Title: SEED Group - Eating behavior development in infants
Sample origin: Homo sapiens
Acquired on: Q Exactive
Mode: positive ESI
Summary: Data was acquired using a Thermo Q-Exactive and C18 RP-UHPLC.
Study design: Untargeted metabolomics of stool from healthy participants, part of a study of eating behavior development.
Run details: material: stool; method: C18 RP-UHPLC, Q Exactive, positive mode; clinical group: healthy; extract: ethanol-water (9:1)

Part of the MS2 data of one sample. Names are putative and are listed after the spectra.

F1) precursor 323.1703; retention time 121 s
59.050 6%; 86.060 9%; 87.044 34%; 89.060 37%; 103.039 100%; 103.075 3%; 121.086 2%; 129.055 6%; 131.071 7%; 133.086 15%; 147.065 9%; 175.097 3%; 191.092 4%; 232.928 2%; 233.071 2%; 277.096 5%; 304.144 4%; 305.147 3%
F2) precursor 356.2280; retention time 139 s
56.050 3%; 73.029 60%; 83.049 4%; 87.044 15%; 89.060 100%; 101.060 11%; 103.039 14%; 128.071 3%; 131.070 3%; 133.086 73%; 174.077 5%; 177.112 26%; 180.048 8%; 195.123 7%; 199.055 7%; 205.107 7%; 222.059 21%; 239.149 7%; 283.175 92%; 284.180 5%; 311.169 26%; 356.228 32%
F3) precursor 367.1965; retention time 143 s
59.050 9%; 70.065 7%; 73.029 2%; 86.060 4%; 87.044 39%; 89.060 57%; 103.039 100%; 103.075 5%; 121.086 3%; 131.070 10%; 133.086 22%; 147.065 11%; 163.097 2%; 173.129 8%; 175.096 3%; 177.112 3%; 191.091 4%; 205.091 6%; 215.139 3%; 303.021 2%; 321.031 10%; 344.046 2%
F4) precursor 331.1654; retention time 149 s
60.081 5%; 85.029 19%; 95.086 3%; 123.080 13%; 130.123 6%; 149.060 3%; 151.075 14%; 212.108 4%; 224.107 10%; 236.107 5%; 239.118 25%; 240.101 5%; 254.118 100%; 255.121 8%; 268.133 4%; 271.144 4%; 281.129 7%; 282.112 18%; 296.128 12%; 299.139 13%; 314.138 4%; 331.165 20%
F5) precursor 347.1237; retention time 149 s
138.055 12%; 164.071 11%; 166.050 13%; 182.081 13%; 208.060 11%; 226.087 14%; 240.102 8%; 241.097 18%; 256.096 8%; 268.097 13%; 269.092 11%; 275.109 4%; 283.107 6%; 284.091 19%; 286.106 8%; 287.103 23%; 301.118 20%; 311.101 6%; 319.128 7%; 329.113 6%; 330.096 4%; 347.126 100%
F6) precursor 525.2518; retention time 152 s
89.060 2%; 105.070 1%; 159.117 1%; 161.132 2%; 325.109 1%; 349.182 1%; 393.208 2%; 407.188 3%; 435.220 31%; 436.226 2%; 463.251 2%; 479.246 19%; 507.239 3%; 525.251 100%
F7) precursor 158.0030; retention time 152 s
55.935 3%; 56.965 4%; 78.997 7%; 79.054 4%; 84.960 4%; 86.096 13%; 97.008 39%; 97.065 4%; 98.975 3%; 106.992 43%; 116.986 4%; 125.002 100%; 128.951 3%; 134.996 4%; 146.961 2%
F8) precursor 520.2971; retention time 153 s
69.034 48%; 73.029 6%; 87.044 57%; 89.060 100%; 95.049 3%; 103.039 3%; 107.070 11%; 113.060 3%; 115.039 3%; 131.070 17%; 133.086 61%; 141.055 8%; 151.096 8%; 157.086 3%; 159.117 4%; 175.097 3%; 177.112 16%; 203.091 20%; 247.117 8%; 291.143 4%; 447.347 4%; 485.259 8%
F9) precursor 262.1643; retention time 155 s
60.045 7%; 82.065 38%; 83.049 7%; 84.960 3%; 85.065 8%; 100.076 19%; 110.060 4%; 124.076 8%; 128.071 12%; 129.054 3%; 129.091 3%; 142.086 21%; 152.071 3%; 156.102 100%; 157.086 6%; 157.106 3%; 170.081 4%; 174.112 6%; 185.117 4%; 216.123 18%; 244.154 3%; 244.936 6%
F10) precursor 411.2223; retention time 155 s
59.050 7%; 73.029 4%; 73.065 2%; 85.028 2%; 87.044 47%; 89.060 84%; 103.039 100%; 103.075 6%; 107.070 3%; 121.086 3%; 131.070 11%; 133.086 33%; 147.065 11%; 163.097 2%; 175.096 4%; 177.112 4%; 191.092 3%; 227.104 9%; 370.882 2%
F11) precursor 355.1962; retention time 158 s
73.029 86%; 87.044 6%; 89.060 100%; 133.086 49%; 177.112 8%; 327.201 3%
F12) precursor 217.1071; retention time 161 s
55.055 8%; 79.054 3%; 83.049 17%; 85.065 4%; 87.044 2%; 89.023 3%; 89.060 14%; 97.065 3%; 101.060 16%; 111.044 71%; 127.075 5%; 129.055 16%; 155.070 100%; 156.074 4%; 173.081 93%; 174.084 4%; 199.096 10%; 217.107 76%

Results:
F1 (323.1703): Composition C14H27O8+; not identified further.
Peaks:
59.050 C3H7O+
87.044 C4H7O2+
89.060 C4H9O2+
103.039 C4H7O3+
129.055 C6H9O3+
131.071 C6H11O3+
147.065 C6H11O4+
191.092 C8H15O5+
Chance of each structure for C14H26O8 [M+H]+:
1,4,7,10,13,16,19-heptaoxacyclohenicosan-2-one, O=C1COCCOCCOCCOCCOCCOCCO1 0.43
something else 0.57
F2 (356.2280): Composition C15H34NO8+; not identified further. This ion alone may not settle the call.
Peaks:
73.029 C3H5O2+
83.049 C5H7O+
87.044 C4H7O2+
89.060 C4H9O2+
101.060 C5H9O2+
103.039 C4H7O3+
174.077 C7H12NO4+
177.112 C8H17O4+
195.123 C8H19O5+
239.149 C10H23O6+
283.175 C12H27O7+
311.169 C13H27O8+
356.228 C15H34NO8+ precursor
F3 (367.1965): Likely formula C16H30O9 ([M+H]+, ion C16H31O9+).
Peaks:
59.050 C3H7O+
87.044 C4H7O2+
89.060 C4H9O2+
103.039 C4H7O3+
103.075 C5H11O2+
131.070 C6H11O3+
147.065 C6H11O4+
Chance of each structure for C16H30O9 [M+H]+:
O=C1COCCOCCOCCOCCOCCOCCOCCO1 (in silico) 0.17
something else 0.83
F4 (331.1654): Likely formula C18H22N2O4 ([M+H]+, ion C18H23N2O4+).
Peaks:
60.081 C3H10N+
85.029 C4H5O2+
123.080 C8H11O+
130.123 C7H16NO+
151.075 C9H11O2+
224.107 C15H14NO+
236.107 C16H14NO+
239.118 C15H15N2O+
240.101 C15H14NO2+
254.118 C16H16NO2+
281.129 C17H17N2O2+
282.112 C17H16NO3+
296.128 C18H18NO3+
299.139 C17H19N2O3+
314.138 C18H20NO4+
331.165 C18H23N2O4+ precursor
F5 (347.1237): Likely formula C17H18N2O6 ([M+H]+, ion C17H19N2O6+).
Peaks:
138.055 C7H8NO2+
164.071 C9H10NO2+
166.050 C8H8NO3+
182.081 C9H12NO3+
208.060 C10H10NO4+
226.087 C14H12NO2+
240.102 C15H14NO2+
241.097 C14H13N2O2+
256.096 C15H14NO3+
268.097 C16H14NO3+
269.092 C15H13N2O3+
283.107 C16H15N2O3+
284.091 C16H14NO4+
286.106 C16H16NO4+
287.103 C15H15N2O4+
301.118 C16H17N2O4+
311.101 C17H15N2O4+
319.128 C16H19N2O5+
329.113 C17H17N2O5+
330.096 C17H16NO6+
347.126 C17H19N2O6+ precursor
F6 (525.2518): Likely formula C21H42O13 ([M+Na]+, ion C21H42NaO13+). This ion alone may not settle the call.
Peaks:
89.060 C4H9O2+
159.117 C12H15+
161.132 C12H17+
393.208 C16H34NaO9+
407.188 C16H32NaO10+
435.220 C18H36NaO10+
463.251 C20H40NaO10+
479.246 C20H40NaO11+
525.251 C21H42NaO13+ precursor
F7 (158.0030): No annotation.
F8 (520.2971): Likely formula C21H42O13 ([M+NH4]+, ion C21H46NO13+). Class: Organooxygen compounds.
Peaks:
69.034 C4H5O+
73.029 C3H5O2+
87.044 C4H7O2+
89.060 C4H9O2+
107.070 C4H11O3+
131.070 C6H11O3+
141.055 C7H9O3+
151.096 C6H15O4+
159.117 C12H15+
177.112 C8H17O4+
203.091 C9H15O5+
247.117 C11H19O6+
485.259 C21H41O12+
F9 (262.1643): Composition C12H24NO5+; not identified further. Class: Carboxylic acids and derivatives.
Peaks:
60.045 C2H6NO+
82.065 C5H8N+
83.049 C5H7O+
85.065 C5H9O+
100.076 C5H10NO+
110.060 C6H8NO+
124.076 C7H10NO+
128.071 C6H10NO2+
142.086 C7H12NO2+
156.102 C8H14NO2+
157.086 C8H13O3+
174.112 C8H16NO3+
185.117 C10H17O3+
216.123 C10H18NO4+
F10 (411.2223): Likely formula C18H34O10 ([M+H]+, ion C18H35O10+).
Peaks:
59.050 C3H7O+
87.044 C4H7O2+
89.060 C4H9O2+
103.039 C4H7O3+
103.075 C5H11O2+
131.070 C6H11O3+
147.065 C6H11O4+
Chance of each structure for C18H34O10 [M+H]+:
O=C1COCCOCCOCCOCCOCCOCCOCCOCCO1 (in silico) 0.15
something else 0.85
F11 (355.1962): Likely formula C15H30O9 ([M+H]+, ion C15H31O9+). Class: Carboxylic acids and derivatives.
Peaks:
73.029 C3H5O2+
87.044 C4H7O2+
89.060 C4H9O2+
177.112 C8H17O4+
Chance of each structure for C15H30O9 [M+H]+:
O=COCCOCCOCCOCCOCCOCCOCCO (in silico) 0.22
something else 0.78
F12 (217.1071): Composition C10H17O5+; not identified further.
Peaks:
55.055 C4H7+
83.049 C5H7O+
89.060 C4H9O2+
101.060 C5H9O2+
111.044 C6H7O2+
127.075 C7H11O2+
129.055 C6H9O3+
155.070 C8H11O3+
173.081 C8H13O4+
199.096 C10H15O4+
217.107 C10H17O5+ precursor
